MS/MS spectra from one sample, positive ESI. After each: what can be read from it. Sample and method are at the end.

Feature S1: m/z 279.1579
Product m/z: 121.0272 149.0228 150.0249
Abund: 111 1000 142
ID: Likely formula C16H22O4 ([M+H]+, ion C16H23O4+). Class: Benzene and substituted derivatives. RT = 7.2 min.
Possible structures for C16H22O4 [M+H]+ (probability): Dibutyl phthalate, CCCCOC(=O)c1ccccc1C(=O)OCCCC 0.24 | Octyl hydrogen phthalate, CCCCCCCCOC(=O)c1ccccc1C(=O)O 0.15 | Diisobutyl phthalate, CC(C)COC(=O)c1ccccc1C(=O)OCC(C)C 0.08 | Butyl isobutyl phthalate, CCCCOC(=O)c1ccccc1C(=O)OCC(C)C 0.06 | 1-O-pentyl 2-O-propan-2-yl benzene-1,2-dicarboxylate, CCCCCOC(=O)c1ccccc1C(=O)OC(C)C 0.05 | none of these 0.42
Annotated peaks: m/z 121.0272 C7H5O2+ (C9H18O2 lost) | m/z 149.0228 C8H5O3+ (C8H18O lost)

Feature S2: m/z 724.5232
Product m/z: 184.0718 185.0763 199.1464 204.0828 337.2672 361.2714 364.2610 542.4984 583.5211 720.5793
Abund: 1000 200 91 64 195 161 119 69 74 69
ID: Tentative composition C41H75NO7P+. Class: Glycerophospholipids. RT = 8.4 min.
Annotated peaks: m/z 199.1464 C15H19+ | m/z 361.2714 C23H37O3+ | m/z 583.5211 C36H72O3P+ (C5H3NO4 lost)

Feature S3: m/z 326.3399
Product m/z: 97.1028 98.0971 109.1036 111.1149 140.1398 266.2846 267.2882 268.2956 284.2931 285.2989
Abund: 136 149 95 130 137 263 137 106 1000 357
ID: The ion is C21H44NO+. RT = 9.7 min.
Possible structures for C21H43NO [M+H]+ (probability): N-propyloctadecanamide, CCCCCCCCCCCCCCCCCC(=O)NCCC 0.13 | none of these 0.87
Annotated peaks: m/z 98.0971 C6H12N+ | m/z 266.2846 C18H36N+ (C3H8O lost) | m/z 284.2931 C18H38NO+ (C3H6 lost)

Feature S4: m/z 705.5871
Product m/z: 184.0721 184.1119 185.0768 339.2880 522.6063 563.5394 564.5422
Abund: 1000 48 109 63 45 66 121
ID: Lipid: SM 34:0;O2 (C39H81N2O6P, [M+H]+). RT = 9.7 min.
Annotated peaks: m/z 184.1119 C13H14N+ | m/z 339.2880 C21H39O3+

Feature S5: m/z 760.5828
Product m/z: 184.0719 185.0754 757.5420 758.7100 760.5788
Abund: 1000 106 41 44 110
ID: [M+H]+ of PC 34:1, C42H82NO8P. RT = 12.6 min

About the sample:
Mass spectrometer: maXis
Run type: blank
Study: WinCF pH Experiment Dec 2015
MassIVE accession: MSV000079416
